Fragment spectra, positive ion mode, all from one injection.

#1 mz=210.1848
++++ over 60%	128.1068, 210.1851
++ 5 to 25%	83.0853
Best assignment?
Ion C13H24NO+, likely [M+H]+ of C13H23NO; structure open. Estimated probability 0.94. Observed at 16.2 min.
Assigned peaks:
210.1851 C13H24NO+ (precursor)
128.1068 C7H14NO+ loss of C6H10
83.0853 C6H11+

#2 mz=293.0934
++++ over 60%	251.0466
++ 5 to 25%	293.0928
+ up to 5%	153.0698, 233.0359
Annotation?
Ion C15H18O4P+, likely [M+H]+ of C15H17O4P; structure open. Likely class: Organic phosphoric acids and derivatives. Estimated probability 0.99. Observed at 16.1 min.
Candidates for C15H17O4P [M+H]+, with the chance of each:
Isopropyl diphenyl phosphate, CC(C)OP(=O)(Oc1ccccc1)Oc1ccccc1 0.17
other 0.83
Assigned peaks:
293.0928 C15H18O4P+ (precursor)
251.0466 C12H12O4P+ loss of C3H6

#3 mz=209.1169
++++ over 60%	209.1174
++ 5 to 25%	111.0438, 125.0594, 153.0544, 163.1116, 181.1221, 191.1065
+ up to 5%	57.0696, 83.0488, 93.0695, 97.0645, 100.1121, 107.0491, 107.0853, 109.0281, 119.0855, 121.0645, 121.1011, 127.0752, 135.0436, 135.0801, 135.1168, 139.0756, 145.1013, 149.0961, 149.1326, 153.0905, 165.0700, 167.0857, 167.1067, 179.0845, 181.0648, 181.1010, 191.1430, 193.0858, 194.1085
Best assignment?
The ion is C12H17O3+. Estimated probability 1.00. Observed at 15.0 min.
Assigned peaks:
209.1174 C12H17O3+ (precursor)
193.0858 C11H13O3+ loss of CH4
191.1065 C12H15O2+ loss of H2O
181.1221 C11H17O2+ loss of CO
167.1067 C10H15O2+ loss of C2H2O
163.1116 C11H15O+ loss of CH2O2
153.0905 C9H13O2+ loss of C3H4O
153.0544 C8H9O3+ loss of C4H8
149.0961 C10H13O+ loss of C2H4O2
145.1013 C11H13+ loss of CH2O2 + H2O
139.0756 C8H11O2+ loss of C4H6O
135.1168 C10H15+ loss of C2H2O3
135.0801 C9H11O+ loss of C3H6O2
135.0436 C8H7O2+ loss of C4H10O
127.0752 C7H11O2+ loss of C5H6O
125.0594 C7H9O2+ loss of C5H8O
121.1011 C9H13+ loss of C3H4O3
121.0645 C8H9O+ loss of C4H8O2
119.0855 C9H11+ loss of C3H6O3
111.0438 C6H7O2+ loss of C6H10O
109.0281 C6H5O2+
107.0853 C8H11+
107.0491 C7H7O+
97.0645 C6H9O+
93.0695 C7H9+
83.0488 C5H7O+
57.0696 C4H9+

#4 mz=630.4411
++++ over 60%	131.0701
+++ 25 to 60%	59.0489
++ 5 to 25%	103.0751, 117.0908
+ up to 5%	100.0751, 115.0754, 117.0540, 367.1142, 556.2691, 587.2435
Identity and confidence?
Ion C30H64NO12+, likely [M+NH4]+ of C30H60O12; structure open. Estimated probability 0.95. Observed at 15.5 min.
Candidates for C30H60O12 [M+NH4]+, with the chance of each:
CC(O)COC(C)COC(C)COC(C)COC(C)COC(C)COC(C)COC(C)COC(C)COC(C)C(=O)O (in silico) 0.11
CC(O)COC(C)COC(C)COC(C)COC(C)COC(C)COC(C)COC(C)COC(C)COCCC(=O)O 0.04
other 0.85
Assigned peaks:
131.0701 C6H11O3+
117.0908 C6H13O2+
103.0751 C5H11O2+
59.0489 C3H7O+

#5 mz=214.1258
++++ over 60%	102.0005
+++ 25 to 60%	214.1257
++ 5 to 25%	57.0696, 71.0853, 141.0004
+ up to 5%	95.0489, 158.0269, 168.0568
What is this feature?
Octhilinone, CCCCCCCCn1sccc1=O; C11H19NOS, [M+H]+. No standard was run. Likely class: Heteroaromatic compounds. Estimated probability 0.91. Observed at 15.2 min.
Candidates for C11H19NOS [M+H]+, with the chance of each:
Octhilinone, CCCCCCCCn1sccc1=O 0.91
other 0.09
Assigned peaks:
214.1257 C11H20NOS+ (precursor)
102.0005 C3H4NOS+
71.0853 C5H11+
57.0696 C4H9+

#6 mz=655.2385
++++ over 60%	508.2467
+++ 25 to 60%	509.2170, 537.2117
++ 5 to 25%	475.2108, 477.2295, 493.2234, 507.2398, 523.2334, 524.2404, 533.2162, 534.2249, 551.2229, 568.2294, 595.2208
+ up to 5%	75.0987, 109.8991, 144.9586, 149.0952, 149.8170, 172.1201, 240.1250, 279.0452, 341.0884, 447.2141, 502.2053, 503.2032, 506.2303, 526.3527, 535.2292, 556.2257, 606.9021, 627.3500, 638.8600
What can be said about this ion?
No confident match or formula. Observed at 16.5 min.

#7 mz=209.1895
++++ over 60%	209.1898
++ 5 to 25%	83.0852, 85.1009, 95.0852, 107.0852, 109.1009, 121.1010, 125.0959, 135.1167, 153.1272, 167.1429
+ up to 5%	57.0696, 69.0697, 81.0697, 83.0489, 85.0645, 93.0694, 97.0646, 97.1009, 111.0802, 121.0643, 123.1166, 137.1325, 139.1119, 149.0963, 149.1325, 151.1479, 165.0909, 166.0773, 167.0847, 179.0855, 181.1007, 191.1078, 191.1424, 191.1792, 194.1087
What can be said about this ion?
The ion is C14H25O+. Estimated probability 1.00. Observed at 15.5 min.
Candidates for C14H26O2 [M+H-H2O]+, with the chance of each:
2,4,7,9-Tetramethyl-5-decyne-4,7-diol, CC(C)CC(C)(O)C#CC(C)(O)CC(C)C 0.30
other 0.70
Assigned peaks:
209.1898 C14H25O+ (precursor)
191.1792 C14H23+ loss of H2O
167.1429 C11H19O+ loss of C3H6
153.1272 C10H17O+ loss of C4H8
151.1479 C11H19+ loss of C3H6O
149.1325 C11H17+ loss of C3H8O
139.1119 C9H15O+ loss of C5H10
137.1325 C10H17+ loss of C4H8O
135.1167 C10H15+ loss of C4H10O
125.0959 C8H13O+ loss of C6H12
123.1166 C9H15+ loss of C5H10O
121.1010 C9H13+ loss of C5H12O
111.0802 C7H11O+ loss of C7H14
109.1009 C8H13+
107.0852 C8H11+
97.1009 C7H13+
97.0646 C6H9O+
95.0852 C7H11+
93.0694 C7H9+
85.1009 C6H13+
85.0645 C5H9O+
83.0852 C6H11+
83.0489 C5H7O+
81.0697 C6H9+
69.0697 C5H9+
57.0696 C4H9+

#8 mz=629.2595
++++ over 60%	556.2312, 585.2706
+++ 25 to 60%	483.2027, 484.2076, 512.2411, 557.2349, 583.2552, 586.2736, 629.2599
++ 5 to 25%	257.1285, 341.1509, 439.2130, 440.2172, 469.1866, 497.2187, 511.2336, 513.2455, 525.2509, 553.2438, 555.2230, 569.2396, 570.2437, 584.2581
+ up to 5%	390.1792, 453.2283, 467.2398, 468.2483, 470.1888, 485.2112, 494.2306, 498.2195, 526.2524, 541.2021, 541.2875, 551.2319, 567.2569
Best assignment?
Ion C34H37N4O8+, likely [M+H]+ of C34H36N4O8; structure open. Likely class: Tetrapyrroles and derivatives. Estimated probability 0.98. Observed at 16.2 min.
Assigned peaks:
629.2599 C34H37N4O8+ (precursor)
585.2706 C33H37N4O6+ loss of CO2
583.2552 C33H35N4O6+ loss of CH2O2
556.2312 C33H34NO7+ loss of CH3N3O
555.2230 C31H31N4O6+ loss of C3H6O2
553.2438 C32H33N4O5+ loss of C2H4O3
512.2411 C32H34NO5+
511.2336 C30H31N4O4+
494.2306 C32H32NO4+
484.2076 C25H30N3O7+
469.1866 C27H25N4O4+
257.1285 C15H17N2O2+

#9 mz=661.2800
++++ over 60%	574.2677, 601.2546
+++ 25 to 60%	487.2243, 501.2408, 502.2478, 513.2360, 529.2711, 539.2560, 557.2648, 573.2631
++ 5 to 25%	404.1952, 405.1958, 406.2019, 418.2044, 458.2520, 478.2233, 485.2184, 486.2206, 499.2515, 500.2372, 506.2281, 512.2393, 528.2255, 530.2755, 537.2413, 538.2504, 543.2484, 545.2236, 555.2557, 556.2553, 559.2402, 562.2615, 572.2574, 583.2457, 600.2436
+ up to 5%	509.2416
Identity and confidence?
Unassigned. Observed at 16.5 min.

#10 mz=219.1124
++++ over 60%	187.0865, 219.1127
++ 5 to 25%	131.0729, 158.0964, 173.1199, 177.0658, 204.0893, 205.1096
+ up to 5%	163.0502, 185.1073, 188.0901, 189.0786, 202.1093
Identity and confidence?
Ion C12H15N2O2+, likely [M+H]+ of C12H14N2O2; structure open. Estimated probability 0.95. Observed at 16.6 min.
Candidates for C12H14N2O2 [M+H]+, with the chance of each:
2,2,4-trimethyl-6-nitro-1H-quinoline, CC1=CC(C)(C)Nc2ccc([N+](=O)[O-])cc21 0.31
2,2,4-trimethyl-7-nitro-1H-quinoline, CC1=CC(C)(C)Nc2cc([N+](=O)[O-])ccc21 0.21
1,3,3-trimethyl-2-methylidene-5-nitroindole, C=C1N(C)c2ccc([N+](=O)[O-])cc2C1(C)C 0.06
other 0.42
Assigned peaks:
219.1127 C12H15N2O2+ (precursor)
204.0893 C11H12N2O2+•
187.0865 C11H11N2O+ loss of CH4O
177.0658 C9H9N2O2+ loss of C3H6
158.0964 C11H12N+ loss of CH3NO2
131.0729 C9H9N+•

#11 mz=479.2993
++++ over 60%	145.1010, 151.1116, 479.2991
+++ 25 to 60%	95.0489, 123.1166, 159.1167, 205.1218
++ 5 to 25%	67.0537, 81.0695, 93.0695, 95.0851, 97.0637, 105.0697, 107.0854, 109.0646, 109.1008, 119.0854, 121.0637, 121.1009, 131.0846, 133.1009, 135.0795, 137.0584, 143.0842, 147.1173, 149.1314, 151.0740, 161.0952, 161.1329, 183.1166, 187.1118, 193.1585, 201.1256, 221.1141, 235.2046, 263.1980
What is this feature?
The ion is C27H43O7+. Estimated probability 0.98. Observed at 16.5 min.
Assigned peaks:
479.2991 C27H43O7+ (precursor)
235.2046 C16H27O+
205.1218 C13H17O2+
193.1585 C13H21O+
187.1118 C13H15O+
183.1166 C14H15+
161.1329 C12H17+
161.0952 C11H13O+
159.1167 C12H15+
151.1116 C10H15O+
151.0740 C9H11O2+
149.1314 C11H17+
147.1173 C11H15+
145.1010 C11H13+
143.0842 C11H11+
137.0584 C8H9O2+
135.0795 C9H11O+
133.1009 C10H13+
131.0846 C10H11+
123.1166 C9H15+
121.1009 C9H13+
121.0637 C8H9O+
119.0854 C9H11+
109.1008 C8H13+
109.0646 C7H9O+
107.0854 C8H11+
105.0697 C8H9+
97.0637 C6H9O+
95.0851 C7H11+
95.0489 C6H7O+
93.0695 C7H9+
81.0695 C6H9+
67.0537 C5H7+

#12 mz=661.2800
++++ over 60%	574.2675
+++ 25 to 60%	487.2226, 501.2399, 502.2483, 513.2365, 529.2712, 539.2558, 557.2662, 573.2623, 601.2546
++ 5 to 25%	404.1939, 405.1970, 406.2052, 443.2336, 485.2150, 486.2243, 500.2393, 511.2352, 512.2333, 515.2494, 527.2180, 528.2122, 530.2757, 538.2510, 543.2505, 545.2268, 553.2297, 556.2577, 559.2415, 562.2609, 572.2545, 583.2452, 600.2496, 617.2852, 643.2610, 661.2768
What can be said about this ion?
No annotation. Observed at 16.6 min.

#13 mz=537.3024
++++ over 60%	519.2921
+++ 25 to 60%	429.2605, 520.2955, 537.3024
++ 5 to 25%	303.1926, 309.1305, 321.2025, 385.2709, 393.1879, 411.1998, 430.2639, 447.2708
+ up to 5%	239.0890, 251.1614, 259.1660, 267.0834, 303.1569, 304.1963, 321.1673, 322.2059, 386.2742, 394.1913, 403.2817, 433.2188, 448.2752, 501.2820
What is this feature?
Ion C27H46NaO9+, likely [M+Na]+ of C27H46O9; structure open. Estimated probability 0.98. Observed at 16.4 min.
Assigned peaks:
537.3024 C27H46NaO9+ (precursor)
519.2921 C27H44NaO8+ loss of H2O
447.2708 C24H40NaO6+ loss of C3H6O3
433.2188 C22H34NaO7+
429.2605 C24H38NaO5+
411.1998 C21H31O8+
393.1879 C19H30NaO7+
385.2709 C23H38NaO3+
321.2025 C17H30NaO4+
309.1305 C14H22NaO6+
303.1926 C17H28NaO3+
303.1569 C16H24NaO4+
239.0890 C10H16NaO5+

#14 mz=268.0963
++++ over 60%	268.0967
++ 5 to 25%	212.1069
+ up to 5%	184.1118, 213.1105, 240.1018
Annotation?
The ion is C16H14NO3+. Likely class: Coumarins and derivatives. Estimated probability 0.99. Observed at 15.6 min.
Candidates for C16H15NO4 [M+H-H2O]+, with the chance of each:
Coumarin 343, O=C(O)c1cc2cc3c4c(c2oc1=O)CCCN4CCC3 0.30
other 0.70
Assigned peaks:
268.0967 C16H14NO3+ (precursor)
240.1018 C15H14NO2+ loss of CO
212.1069 C14H14NO+ loss of C2O2
184.1118 C13H14N+ loss of C3O3

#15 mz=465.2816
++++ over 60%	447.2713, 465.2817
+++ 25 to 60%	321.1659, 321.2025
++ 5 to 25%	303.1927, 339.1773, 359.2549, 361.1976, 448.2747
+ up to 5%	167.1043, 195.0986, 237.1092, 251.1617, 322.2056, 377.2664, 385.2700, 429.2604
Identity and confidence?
Ion C24H42NaO7+, likely [M+Na]+ of C24H42O7; structure open. Estimated probability 0.98. Observed at 16.2 min.
Assigned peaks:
465.2817 C24H42NaO7+ (precursor)
447.2713 C24H40NaO6+ loss of H2O
361.1976 C19H30NaO5+
359.2549 C21H36NaO3+
339.1773 C16H28NaO6+
321.2025 C17H30NaO4+
321.1659 C16H26NaO5+
303.1927 C17H28NaO3+
237.1092 C11H18NaO4+

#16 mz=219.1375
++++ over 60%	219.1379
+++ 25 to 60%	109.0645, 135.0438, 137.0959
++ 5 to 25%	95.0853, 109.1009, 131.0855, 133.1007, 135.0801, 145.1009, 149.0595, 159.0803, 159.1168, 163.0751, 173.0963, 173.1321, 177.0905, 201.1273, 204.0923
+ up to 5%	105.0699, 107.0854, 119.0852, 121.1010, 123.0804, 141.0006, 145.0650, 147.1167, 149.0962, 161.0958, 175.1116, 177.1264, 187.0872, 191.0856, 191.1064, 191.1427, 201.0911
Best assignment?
The ion is C14H19O2+. Estimated probability 0.99. Observed at 16.0 min.
Assigned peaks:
219.1379 C14H19O2+ (precursor)
201.1273 C14H17O+ loss of H2O
191.1427 C13H19O+ loss of CO
191.1064 C12H15O2+ loss of C2H4
177.1264 C12H17O+ loss of C2H2O
177.0905 C11H13O2+ loss of C3H6
175.1116 C12H15O+ loss of C2H4O
173.1321 C13H17+ loss of CH2O2
173.0963 C12H13O+ loss of C2H6O
163.0751 C10H11O2+ loss of C4H8
161.0958 C11H13O+ loss of C3H6O
159.1168 C12H15+ loss of C2H4O2
159.0803 C11H11O+ loss of C3H8O
149.0962 C10H13O+ loss of C4H6O
149.0595 C9H9O2+ loss of C5H10
147.1167 C11H15+ loss of C3H4O2
145.1009 C11H13+ loss of C3H6O2
145.0650 C10H9O+ loss of C4H10O
137.0959 C9H13O+ loss of C5H6O
135.0801 C9H11O+ loss of C5H8O
135.0438 C8H7O2+ loss of C6H12
133.1007 C10H13+ loss of C4H6O2
131.0855 C10H11+ loss of C4H8O2
123.0804 C8H11O+ loss of C6H8O
121.1010 C9H13+ loss of C5H6O2
119.0852 C9H11+
109.1009 C8H13+
109.0645 C7H9O+
107.0854 C8H11+
105.0699 C8H9+
95.0853 C7H11+

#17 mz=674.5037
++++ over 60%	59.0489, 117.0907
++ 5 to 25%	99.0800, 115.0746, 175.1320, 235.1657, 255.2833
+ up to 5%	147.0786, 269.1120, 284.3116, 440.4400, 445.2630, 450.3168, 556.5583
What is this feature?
PPG (11), CC(O)COC(C)COC(C)COC(C)COC(C)COC(C)COC(C)COC(C)COC(C)COC(C)COC(C)CO; C33H68O12, [M+NH4]+. No standard was run. Likely class: Organooxygen compounds. Estimated probability 0.91. Observed at 16.6 min.
Candidates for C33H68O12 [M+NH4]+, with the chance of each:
PPG (11), CC(O)COC(C)COC(C)COC(C)COC(C)COC(C)COC(C)COC(C)COC(C)COC(C)COC(C)CO 0.91
other 0.09
Assigned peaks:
175.1320 C9H19O3+
117.0907 C6H13O2+
115.0746 C6H11O2+
99.0800 C6H11O+
59.0489 C3H7O+

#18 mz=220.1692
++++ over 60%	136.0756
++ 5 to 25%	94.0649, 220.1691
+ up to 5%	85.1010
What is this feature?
Ion C14H22NO+, likely [M+H]+ of C14H21NO; structure open. Estimated probability 0.98. Observed at 16.4 min.
Assigned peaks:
220.1691 C14H22NO+ (precursor)
136.0756 C8H10NO+ loss of C6H12
94.0649 C6H8N+

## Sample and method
Source given for the study: environmental samples
MS platform: Q Exactive
Preparation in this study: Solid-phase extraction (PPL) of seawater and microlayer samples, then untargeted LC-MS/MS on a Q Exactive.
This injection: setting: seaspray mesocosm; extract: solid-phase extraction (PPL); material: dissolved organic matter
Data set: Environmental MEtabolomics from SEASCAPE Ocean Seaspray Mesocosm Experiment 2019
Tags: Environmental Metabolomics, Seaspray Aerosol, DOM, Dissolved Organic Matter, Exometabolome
